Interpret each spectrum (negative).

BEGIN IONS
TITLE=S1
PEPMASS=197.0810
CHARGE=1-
197.081 100 C10H13O4- precursor
153.092 47 C9H13O2- loss of CO2
125.097 19 C8H13O- loss of C2O3
154.095 3
169.086 2
END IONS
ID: Best ion formula, uncertain: C10H13O4-. (p = 0.66). Elutes at 3.0 min. Energy setting: 30.

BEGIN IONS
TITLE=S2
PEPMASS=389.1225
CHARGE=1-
165.055 100 C9H9O3-
193.050 100 C10H9O4-
116.928 49
134.037 36 C8H6O2-•
195.066 36 C10H11O4-
150.032 24 C8H6O3-•
178.027 23 C9H6O4-•
151.039 19 C8H7O3-
85.029 18 C4H5O2-
149.060 17 C9H9O2-
100.933 16
341.101 13 C19H17O6- loss of CH4O2
181.050 8 C9H9O4-
180.042 8
129.019 7 C5H5O4-
194.053 6
166.058 6
208.073 5
282.088 4
155.939 4
205.034 4 C7H9O7-
197.949 4
190.063 4
205.086 4
111.009 4
283.017 4
164.048 3
117.928 3
END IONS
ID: The ion is C20H21O8-. (p = 1.00). Elutes at 3.0 min. Energy setting: 30.

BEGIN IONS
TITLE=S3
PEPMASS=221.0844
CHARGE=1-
133.069 100 C6H13OS- loss of C3H4O3
221.085 17 C9H17O4S- precursor
145.029 7
134.072 5
END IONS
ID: C9H17O4S-; most likely C9H18O4S as [M-H]-. No structure assigned. (p = 0.98). Elutes at 3.0 min. Energy setting: 30.

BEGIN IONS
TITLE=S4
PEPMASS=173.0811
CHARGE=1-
111.081 100 C7H11O- loss of CH2O3
173.081 66 C8H13O4- precursor
129.092 6 C7H13O2- loss of CO2
83.050 5 C5H7O- loss of C3H6O3
112.084 4
END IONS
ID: [M-H]- of Suberic acid (C8H14O4); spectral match. O=C(O)CCCCCCC(=O)O. Elutes at 3.0 min. Energy setting: 30.

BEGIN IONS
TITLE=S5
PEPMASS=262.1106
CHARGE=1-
133.069 100 C6H13OS-
262.110 7 C11H20NO4S- precursor
201.112 5 C10H17O4- loss of CH3NS
134.072 4
END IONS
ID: C11H20NO4S-; most likely C11H21NO4S as [M-H]-. No structure assigned. (p = 0.99). Elutes at 3.0 min. Energy setting: 30.
Structure candidates for C11H21NO4S [M-H]-, most likely first: 2-acetamido-3-(6-hydroxyhexylsulfanyl)propanoic acid, CC(=O)NC(CSCCCCCCO)C(=O)O, p=46%; none of these, p=54%

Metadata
Species: Medicago sativa (alfalfa silage)
MS platform: Thermo Orbitrap Exploris 120
Sample metadata: material: alfalfa silage; method: negative mode; treatment: Lactiplantibacillus plantarum BX62 inoculation; sample source: BX62 Silage; factor: BX62 inoculation; chromatography: Reversed phase; Phenomenex Kinetex HILIC (50 x 2.1 mm, 2.6 μm)
Study: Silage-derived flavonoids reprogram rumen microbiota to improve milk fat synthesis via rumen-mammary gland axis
